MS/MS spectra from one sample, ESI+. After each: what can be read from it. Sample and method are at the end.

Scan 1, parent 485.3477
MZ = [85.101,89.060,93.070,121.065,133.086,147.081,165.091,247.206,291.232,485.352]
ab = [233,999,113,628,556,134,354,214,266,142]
The ion is C27H49O7+. Class: Benzene and substituted derivatives. Elutes at 10.7 min.
Peaks:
485.352 C27H49O7+ (precursor)
291.232 C19H31O2+
247.206 C17H27O+
165.091 C10H13O2+
147.081 C10H11O+
121.065 C8H9O+
93.070 C7H9+
85.101 C6H13+

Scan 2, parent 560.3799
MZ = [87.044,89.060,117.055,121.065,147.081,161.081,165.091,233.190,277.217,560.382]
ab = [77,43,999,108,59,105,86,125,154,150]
Likely formula C29H50O9 ([M+NH4]+, ion C29H54NO9+). Elutes at 10.7 min.
Peaks:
560.382 C29H54NO9+ (precursor)
277.217 C18H29O2+
233.190 C16H25O+
165.091 C10H13O2+
161.081 C7H13O4+
147.081 C10H11O+
121.065 C8H9O+
117.055 C5H9O3+
89.060 C4H9O2+
87.044 C4H7O2+
Structure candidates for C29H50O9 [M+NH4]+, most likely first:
COC(=O)COCCOCCOCCOCCOCCOCCOc1ccc(C(C)(C)CC(C)(C)C)cc1 (in silico) (0.22)
CCCCCCCCc1ccc(OCCOCCOCCOCCOCCOCCOCC(=O)OC)cc1 (0.04)
none of these (0.74)

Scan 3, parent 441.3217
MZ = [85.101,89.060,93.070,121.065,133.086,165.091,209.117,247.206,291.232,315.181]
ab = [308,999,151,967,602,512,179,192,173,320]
The ion is C25H45O6+. Class: Benzene and substituted derivatives. Elutes at 10.7 min.
Peaks:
315.181 C16H27O6+
291.232 C19H31O2+
247.206 C17H27O+
209.117 C12H17O3+
165.091 C10H13O2+
121.065 C8H9O+
93.070 C7H9+
85.101 C6H13+

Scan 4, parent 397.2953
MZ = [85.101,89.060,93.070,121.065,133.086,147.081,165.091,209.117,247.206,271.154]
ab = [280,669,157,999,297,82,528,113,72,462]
The ion is C23H41O5+. Elutes at 10.7 min.
Peaks:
271.154 C14H23O5+
247.206 C17H27O+
209.117 C12H17O3+
165.091 C10H13O2+
147.081 C10H11O+
121.065 C8H9O+
93.070 C7H9+
85.101 C6H13+

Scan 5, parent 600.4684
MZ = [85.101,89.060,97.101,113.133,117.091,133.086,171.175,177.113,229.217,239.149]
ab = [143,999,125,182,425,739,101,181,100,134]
Likely formula C30H62O10 ([M+NH4]+, ion C30H66NO10+). Class: Organooxygen compounds. Elutes at 10.7 min.
Peaks:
239.149 C10H23O6+
229.217 C14H29O2+
177.113 C8H17O4+
171.175 C11H23O+
117.091 C6H13O2+
113.133 C8H17+
97.101 C7H13+
89.060 C4H9O2+
85.101 C6H13+
Structure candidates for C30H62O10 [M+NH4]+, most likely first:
CCCCCCCCOCC(C)OCC(C)OCC(C)OCC(C)OCCOCCOCCOCCOCCO (in silico) (0.21)
none of these (0.79)

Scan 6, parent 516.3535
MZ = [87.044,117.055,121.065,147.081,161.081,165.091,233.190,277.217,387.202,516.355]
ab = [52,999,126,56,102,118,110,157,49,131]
Likely formula C27H46O8 ([M+NH4]+, ion C27H50NO8+). Elutes at 10.7 min.
Peaks:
516.355 C27H50NO8+ (precursor)
387.202 C19H31O8+
277.217 C18H29O2+
233.190 C16H25O+
165.091 C10H13O2+
161.081 C7H13O4+
147.081 C10H11O+
121.065 C8H9O+
117.055 C5H9O3+
87.044 C4H7O2+
Structure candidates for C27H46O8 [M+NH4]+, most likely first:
COC(=O)COCCOCCOCCOCCOCCOc1ccc(C(C)(C)CC(C)(C)C)cc1 (in silico) (0.23)
none of these (0.77)

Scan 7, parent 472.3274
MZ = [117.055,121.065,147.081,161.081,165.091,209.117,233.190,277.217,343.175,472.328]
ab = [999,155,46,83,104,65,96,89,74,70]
Likely formula C25H42O7 ([M+NH4]+, ion C25H46NO7+). Class: Benzene and substituted derivatives. Elutes at 10.7 min.
Peaks:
472.328 C25H46NO7+ (precursor)
343.175 C17H27O7+
277.217 C18H29O2+
233.190 C16H25O+
209.117 C12H17O3+
165.091 C10H13O2+
161.081 C7H13O4+
147.081 C10H11O+
121.065 C8H9O+
117.055 C5H9O3+
Structure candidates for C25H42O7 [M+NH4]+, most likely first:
COC(=O)COCCOCCOCCOCCOc1ccc(C(C)(C)CC(C)(C)C)cc1 (in silico) (0.21)
CCCCCCCCc1ccc(OCCOCCOCCOCCOCC(=O)OC)cc1 (0.04)
none of these (0.75)

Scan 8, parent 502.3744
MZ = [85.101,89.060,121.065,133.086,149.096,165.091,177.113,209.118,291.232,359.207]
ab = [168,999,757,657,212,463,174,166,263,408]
The ion is C27H52NO7+. Class: Benzene and substituted derivatives. Elutes at 10.8 min.
Peaks:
359.207 C18H31O7+
209.118 C12H17O3+
165.091 C10H13O2+
149.096 C10H13O+
121.065 C8H9O+
85.101 C6H13+

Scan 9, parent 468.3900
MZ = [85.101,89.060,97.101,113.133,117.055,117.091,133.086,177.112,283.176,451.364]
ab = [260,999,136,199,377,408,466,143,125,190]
Likely formula C24H50O7 ([M+NH4]+, ion C24H54NO7+). Class: Organooxygen compounds. Elutes at 10.8 min.
Peaks:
451.364 C24H51O7+
283.176 C12H27O7+
117.091 C6H13O2+
117.055 C5H9O3+
113.133 C8H17+
97.101 C7H13+
85.101 C6H13+
Structure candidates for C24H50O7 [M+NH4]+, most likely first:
CCCCCCCCOCC(C)OCC(C)OCC(C)OCC(C)OCCOCCO (in silico) (0.12)
Hexaethylene glycol monododecyl ether, CCCCCCCCCCCCOCCOCCOCCOCCOCCOCCO (0.04)
none of these (0.84)

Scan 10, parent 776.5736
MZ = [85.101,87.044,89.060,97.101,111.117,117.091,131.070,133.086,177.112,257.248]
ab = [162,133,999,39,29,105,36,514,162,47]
Likely formula C38H78O14 ([M+NH4]+, ion C38H82NO14+). Class: Organooxygen compounds. Elutes at 10.8 min.
Peaks:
257.248 C16H33O2+
177.112 C8H17O4+
117.091 C6H13O2+
89.060 C4H9O2+
87.044 C4H7O2+
85.101 C6H13+
Structure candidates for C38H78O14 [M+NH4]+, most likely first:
CCCCCCCCCCCCOCCOCCOCCOCCOCCOCCOCCOCCOCCOCCOCCOCCOCCO (0.30)
none of these (0.70)

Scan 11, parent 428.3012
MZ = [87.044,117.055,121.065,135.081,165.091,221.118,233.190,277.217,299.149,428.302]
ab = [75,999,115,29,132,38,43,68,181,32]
The ion is C23H42NO6+. Elutes at 10.8 min.
Peaks:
428.302 C23H42NO6+ (precursor)
299.149 C15H23O6+
277.217 C18H29O2+
233.190 C16H25O+
165.091 C10H13O2+
121.065 C8H9O+
117.055 C5H9O3+
87.044 C4H7O2+

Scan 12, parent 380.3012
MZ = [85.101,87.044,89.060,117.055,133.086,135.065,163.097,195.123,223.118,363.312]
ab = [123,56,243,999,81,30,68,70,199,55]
Likely formula C19H38O6 ([M+NH4]+, ion C19H42NO6+). Elutes at 10.8 min.
Peaks:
223.118 C9H19O6+
195.123 C8H19O5+
163.097 C7H15O4+
117.055 C5H9O3+
89.060 C4H9O2+
87.044 C4H7O2+
85.101 C6H13+
Structure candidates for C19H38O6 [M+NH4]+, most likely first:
methyl 2-[2-[2-(2-decoxyethoxy)ethoxy]ethoxy]acetate, CCCCCCCCCCOCCOCCOCCOCC(=O)OC (0.46)
none of these (0.54)

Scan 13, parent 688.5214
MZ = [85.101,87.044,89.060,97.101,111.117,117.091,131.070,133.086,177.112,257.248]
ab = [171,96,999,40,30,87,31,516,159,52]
Level 3: related to the [M+NH4]+ ion of Polidocanol, CCCCCCCCCCCCOCCOCCOCCOCCOCCOCCOCCOCCOCCO, with +C4H8O2 (+88.0524 Da). So [M+NH4]+ of C34H70O12. The formula is firmer than the structure. Elutes at 10.8 min.
Peaks:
257.248 C16H33O2+
177.112 C8H17O4+
131.070 C6H11O3+
117.091 C6H13O2+
111.117 C8H15+
97.101 C7H13+
89.060 C4H9O2+
87.044 C4H7O2+
85.101 C6H13+

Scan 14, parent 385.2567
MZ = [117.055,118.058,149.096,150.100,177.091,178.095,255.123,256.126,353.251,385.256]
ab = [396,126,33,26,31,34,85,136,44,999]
Likely formula C19H38O6 ([M+Na]+, ion C19H38NaO6+). Another ion of the same compound would help confirm this. Elutes at 10.8 min.
Peaks:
385.256 C19H38NaO6+ (precursor)
177.091 C11H13O2+
149.096 C10H13O+
117.055 C5H9O3+

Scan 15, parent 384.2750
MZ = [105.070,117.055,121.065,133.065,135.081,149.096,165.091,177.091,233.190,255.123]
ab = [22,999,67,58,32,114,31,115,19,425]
The ion is C21H38NO5+. Class: Benzene and substituted derivatives. Elutes at 10.8 min.
Peaks:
255.123 C13H19O5+
177.091 C11H13O2+
149.096 C10H13O+
133.065 C9H9O+
121.065 C8H9O+
117.055 C5H9O3+

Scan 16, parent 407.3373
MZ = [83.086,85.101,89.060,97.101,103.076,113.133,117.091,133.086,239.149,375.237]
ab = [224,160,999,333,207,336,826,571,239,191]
Likely formula C22H46O6 ([M+H]+, ion C22H47O6+). Class: Organooxygen compounds. Elutes at 10.8 min.
Peaks:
239.149 C10H23O6+
117.091 C6H13O2+
113.133 C8H17+
103.076 C5H11O2+
97.101 C7H13+
85.101 C6H13+
83.086 C6H11+

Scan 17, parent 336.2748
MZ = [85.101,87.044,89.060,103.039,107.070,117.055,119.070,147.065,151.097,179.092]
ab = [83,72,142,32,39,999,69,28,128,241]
Likely formula C17H34O5 ([M+NH4]+, ion C17H38NO5+). Elutes at 10.8 min.
Peaks:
179.092 C7H15O5+
151.097 C6H15O4+
119.070 C5H11O3+
117.055 C5H9O3+
87.044 C4H7O2+
85.101 C6H13+
Structure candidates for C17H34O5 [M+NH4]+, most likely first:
methyl 2-[2-(2-decoxyethoxy)ethoxy]acetate, CCCCCCCCCCOCCOCCOCC(=O)OC (0.22)
none of these (0.78)

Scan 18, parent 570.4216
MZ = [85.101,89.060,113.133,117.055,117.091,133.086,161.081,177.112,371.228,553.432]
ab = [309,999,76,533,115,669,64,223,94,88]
Likely formula C28H56O10 ([M+NH4]+, ion C28H60NO10+). Elutes at 10.9 min.
Peaks:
371.228 C16H35O9+
177.112 C8H17O4+
161.081 C7H13O4+
117.091 C6H13O2+
117.055 C5H9O3+
113.133 C8H17+
89.060 C4H9O2+
85.101 C6H13+

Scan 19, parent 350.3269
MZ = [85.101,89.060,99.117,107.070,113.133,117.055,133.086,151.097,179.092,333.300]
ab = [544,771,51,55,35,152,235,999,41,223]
Likely formula C19H40O4 ([M+NH4]+, ion C19H44NO4+). Class: Organooxygen compounds. Elutes at 10.9 min.
Peaks:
333.300 C19H41O4+
151.097 C6H15O4+
117.055 C5H9O3+
107.070 C4H11O3+
99.117 C7H15+
85.101 C6H13+
Structure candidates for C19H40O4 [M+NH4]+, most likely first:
2-[2-(2-tridecoxyethoxy)ethoxy]ethanol, CCCCCCCCCCCCCOCCOCCOCCO (0.48)
none of these (0.52)

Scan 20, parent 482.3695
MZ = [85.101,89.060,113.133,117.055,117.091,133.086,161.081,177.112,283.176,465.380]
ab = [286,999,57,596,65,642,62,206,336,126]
Likely formula C24H48O8 ([M+NH4]+, ion C24H52NO8+). Class: Carboxylic acids and derivatives. Elutes at 10.9 min.
Peaks:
283.176 C12H27O7+
177.112 C8H17O4+
161.081 C7H13O4+
117.091 C6H13O2+
117.055 C5H9O3+
113.133 C8H17+
89.060 C4H9O2+
85.101 C6H13+
Structure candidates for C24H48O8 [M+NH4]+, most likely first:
CCCCCCCCCCCOCCOCCOCCOCCOCCOCC(=O)OC (in silico) (0.17)
none of these (0.83)

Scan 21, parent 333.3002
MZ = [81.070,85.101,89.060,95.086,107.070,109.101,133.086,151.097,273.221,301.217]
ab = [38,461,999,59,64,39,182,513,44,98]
The ion is C19H41O4+. Class: Organooxygen compounds. Co-elutes with scan 19, which gives this ion as a fragment: possibly formed in the source. Elutes at 10.9 min.
Peaks:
151.097 C6H15O4+
107.070 C4H11O3+
95.086 C7H11+
85.101 C6H13+

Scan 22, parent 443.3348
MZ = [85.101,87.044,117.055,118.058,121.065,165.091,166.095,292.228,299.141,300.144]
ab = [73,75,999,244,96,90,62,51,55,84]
Likely formula C23H48O6 ([M+Na]+, ion C23H48NaO6+). Another ion of the same compound would help confirm this. Elutes at 11.0 min.
Peaks:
165.091 C10H13O2+
121.065 C8H9O+
117.055 C5H9O3+
87.044 C4H7O2+
85.101 C6H13+

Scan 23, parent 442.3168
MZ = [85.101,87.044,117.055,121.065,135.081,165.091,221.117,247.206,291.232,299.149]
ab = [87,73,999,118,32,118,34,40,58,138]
The ion is C24H44NO6+. Class: Phenol ethers. Elutes at 11.0 min.
Peaks:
299.149 C15H23O6+
291.232 C19H31O2+
165.091 C10H13O2+
121.065 C8H9O+
117.055 C5H9O3+
87.044 C4H7O2+
85.101 C6H13+

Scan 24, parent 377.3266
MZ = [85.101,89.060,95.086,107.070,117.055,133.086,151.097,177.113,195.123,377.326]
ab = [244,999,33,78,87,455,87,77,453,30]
Likely formula C21H44O5 ([M+H]+, ion C21H45O5+). Class: Organooxygen compounds. Elutes at 11.0 min.
Peaks:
377.326 C21H45O5+ (precursor)
195.123 C8H19O5+
151.097 C6H15O4+
117.055 C5H9O3+
107.070 C4H11O3+
85.101 C6H13+
Structure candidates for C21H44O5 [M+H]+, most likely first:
2-[2-[2-(2-tridecoxyethoxy)ethoxy]ethoxy]ethanol, CCCCCCCCCCCCCOCCOCCOCCOCCO (0.43)
2-[2-[2-[2-(11-methyldodecoxy)ethoxy]ethoxy]ethoxy]ethanol, CC(C)CCCCCCCCCCOCCOCCOCCOCCO (0.05)
none of these (0.52)

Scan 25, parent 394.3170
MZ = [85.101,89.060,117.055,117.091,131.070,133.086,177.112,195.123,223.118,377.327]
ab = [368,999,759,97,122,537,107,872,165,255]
Likely formula C20H40O6 ([M+NH4]+, ion C20H44NO6+). Class: Carboxylic acids and derivatives. Elutes at 11.0 min.
Peaks:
223.118 C9H19O6+
195.123 C8H19O5+
177.112 C8H17O4+
131.070 C6H11O3+
117.091 C6H13O2+
117.055 C5H9O3+
89.060 C4H9O2+
85.101 C6H13+
Structure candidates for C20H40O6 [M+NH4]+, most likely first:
CCCCCCCCCCCOCCOCCOCCOCC(=O)OC (in silico) (0.12)
none of these (0.88)

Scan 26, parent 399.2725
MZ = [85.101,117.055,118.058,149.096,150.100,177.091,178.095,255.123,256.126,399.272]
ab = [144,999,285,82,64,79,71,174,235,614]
Likely formula C20H40O6 ([M+Na]+, ion C20H40NaO6+). Class: Carboxylic acids and derivatives. Another ion of the same compound would help confirm this. Elutes at 11.0 min.
Peaks:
399.272 C20H40NaO6+ (precursor)
177.091 C11H13O2+
149.096 C10H13O+
117.055 C5H9O3+
85.101 C6H13+

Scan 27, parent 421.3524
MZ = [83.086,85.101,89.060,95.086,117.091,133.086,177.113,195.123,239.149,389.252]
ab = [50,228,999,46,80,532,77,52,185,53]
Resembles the [M+H]+ spectrum of Laureth-5 (CCCCCCCCCCCCOCCOCCOCCOCCOCCO, m/z 407.3367); the precursor differs by +CH2. So [M+H]+ of C23H48O6. The scaffold is a hypothesis. Elutes at 11.0 min.
Peaks:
239.149 C10H23O6+
195.123 C8H19O5+
117.091 C6H13O2+
85.101 C6H13+

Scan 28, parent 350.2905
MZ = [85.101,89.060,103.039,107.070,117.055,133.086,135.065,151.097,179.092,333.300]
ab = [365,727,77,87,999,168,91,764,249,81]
Likely formula C18H36O5 ([M+NH4]+, ion C18H40NO5+). Class: Carboxylic acids and derivatives. Elutes at 11.0 min.
Peaks:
179.092 C7H15O5+
151.097 C6H15O4+
135.065 C5H11O4+
117.055 C5H9O3+
107.070 C4H11O3+
103.039 C4H7O3+
85.101 C6H13+
Structure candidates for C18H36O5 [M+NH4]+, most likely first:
CCCCCCCCCCCOCCOCCOCC(=O)OC (in silico) (0.08)
CCCCCCCCCCCOCCOCCOCCOC=O (in silico) (0.04)
none of these (0.88)

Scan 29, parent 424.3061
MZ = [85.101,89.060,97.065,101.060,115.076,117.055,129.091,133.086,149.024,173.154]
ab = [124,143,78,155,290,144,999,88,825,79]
The ion is C24H42NO5+. Elutes at 11.0 min.
Peaks:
173.154 C10H21O2+
149.024 C8H5O3+
129.091 C7H13O2+
117.055 C5H9O3+
115.076 C6H11O2+
101.060 C5H9O2+
97.065 C6H9O+
85.101 C6H13+

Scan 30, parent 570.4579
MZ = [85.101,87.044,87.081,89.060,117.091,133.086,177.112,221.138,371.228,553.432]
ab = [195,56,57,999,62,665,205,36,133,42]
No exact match. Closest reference: Polidocanol, CCCCCCCCCCCCOCCOCCOCCOCCOCCOCCOCCOCCOCCO ([M+NH4]+ 600.4681), shifted by -30.0106 (-CH2O). Likely C29H60O9, observed as [M+NH4]+. The link is tentative. Elutes at 11.0 min.
Peaks:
553.432 C29H61O9+
371.228 C16H35O9+
221.138 C10H21O5+
177.112 C8H17O4+
117.091 C6H13O2+
89.060 C4H9O2+
87.081 C5H11O+
87.044 C4H7O2+
85.101 C6H13+

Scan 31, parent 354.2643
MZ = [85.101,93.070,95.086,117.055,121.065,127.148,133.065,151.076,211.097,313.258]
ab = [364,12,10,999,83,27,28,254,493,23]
The ion is C20H36NO4+. Elutes at 11.0 min.
Peaks:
211.097 C11H15O4+
151.076 C9H11O2+
121.065 C8H9O+
117.055 C5H9O3+
85.101 C6H13+

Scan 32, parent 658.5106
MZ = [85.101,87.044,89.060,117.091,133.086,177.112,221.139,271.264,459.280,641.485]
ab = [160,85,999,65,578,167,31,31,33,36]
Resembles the [M+NH4]+ spectrum of Polidocanol (CCCCCCCCCCCCOCCOCCOCCOCCOCCOCCOCCOCCOCCO, m/z 600.4681); the precursor differs by +C3H6O. That gives C33H68O11 ([M+NH4]+). The formula is firmer than the structure. Elutes at 11.0 min.
Peaks:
641.485 C33H69O11+
271.264 C17H35O2+
221.139 C10H21O5+
177.112 C8H17O4+
117.091 C6H13O2+
89.060 C4H9O2+
87.044 C4H7O2+
85.101 C6H13+

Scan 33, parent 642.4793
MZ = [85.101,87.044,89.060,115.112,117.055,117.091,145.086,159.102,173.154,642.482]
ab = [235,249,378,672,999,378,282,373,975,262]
Likely formula C32H64O11 ([M+NH4]+, ion C32H68NO11+). Elutes at 11.1 min.
Peaks:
642.482 C32H68NO11+ (precursor)
173.154 C10H21O2+
159.102 C8H15O3+
145.086 C7H13O3+
117.091 C6H13O2+
117.055 C5H9O3+
115.112 C7H15O+
89.060 C4H9O2+
87.044 C4H7O2+
85.101 C6H13+

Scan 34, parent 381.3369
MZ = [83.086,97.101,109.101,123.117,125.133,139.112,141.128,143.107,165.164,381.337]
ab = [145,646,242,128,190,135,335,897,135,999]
Tentative composition C24H45O3+. Elutes at 11.2 min.
Peaks:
381.337 C24H45O3+ (precursor)
165.164 C12H21+
143.107 C8H15O2+
141.128 C9H17O+
139.112 C9H15O+
125.133 C9H17+
123.117 C9H15+
109.101 C8H13+
97.101 C7H13+
83.086 C6H11+

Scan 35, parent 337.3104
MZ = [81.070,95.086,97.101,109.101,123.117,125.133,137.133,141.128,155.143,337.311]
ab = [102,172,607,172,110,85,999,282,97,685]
The ion is C22H41O2+. Elutes at 11.2 min.
Peaks:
337.311 C22H41O2+ (precursor)
155.143 C10H19O+
141.128 C9H17O+
137.133 C10H17+
125.133 C9H17+
123.117 C9H15+
109.101 C8H13+
97.101 C7H13+
95.086 C7H11+
81.070 C6H9+

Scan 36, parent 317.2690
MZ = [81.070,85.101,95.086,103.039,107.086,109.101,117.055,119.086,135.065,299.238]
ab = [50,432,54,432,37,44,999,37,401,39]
Likely formula C18H36O4 ([M+H]+, ion C18H37O4+). Elutes at 11.2 min.
Peaks:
135.065 C5H11O4+
117.055 C5H9O3+
109.101 C8H13+
103.039 C4H7O3+
95.086 C7H11+
85.101 C6H13+
81.070 C6H9+

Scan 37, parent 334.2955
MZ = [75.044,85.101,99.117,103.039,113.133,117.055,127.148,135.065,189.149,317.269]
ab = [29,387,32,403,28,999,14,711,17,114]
Likely formula C18H36O4 ([M+NH4]+, ion C18H40NO4+). Elutes at 11.2 min.
Peaks:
317.269 C18H37O4+
135.065 C5H11O4+
117.055 C5H9O3+
103.039 C4H7O3+
85.101 C6H13+
Structure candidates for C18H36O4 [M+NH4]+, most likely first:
methyl 2-(2-tridecoxyethoxy)acetate, CCCCCCCCCCCCCOCCOCC(=O)OC (0.42)
none of these (0.58)

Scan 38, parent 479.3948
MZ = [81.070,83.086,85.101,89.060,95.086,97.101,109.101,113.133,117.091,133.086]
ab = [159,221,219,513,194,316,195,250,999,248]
Likely formula C26H54O7 ([M+H]+, ion C26H55O7+). Class: Organooxygen compounds. Elutes at 11.2 min.
Peaks:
117.091 C6H13O2+
113.133 C8H17+
109.101 C8H13+
97.101 C7H13+
95.086 C7H11+
85.101 C6H13+
83.086 C6H11+
81.070 C6H9+
Structure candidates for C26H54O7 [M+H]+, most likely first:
CCCCCCCCOC(C)COC(C)COC(C)COC(C)COC(C)COC(C)CO (0.18)
CCCCCCCCOCC(C)OCC(C)OCC(C)OCC(C)OCC(C)OCC(C)O (in silico) (0.09)
none of these (0.73)

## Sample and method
Source given for the study: environmental samples
MS platform: Q Exactive
Preparation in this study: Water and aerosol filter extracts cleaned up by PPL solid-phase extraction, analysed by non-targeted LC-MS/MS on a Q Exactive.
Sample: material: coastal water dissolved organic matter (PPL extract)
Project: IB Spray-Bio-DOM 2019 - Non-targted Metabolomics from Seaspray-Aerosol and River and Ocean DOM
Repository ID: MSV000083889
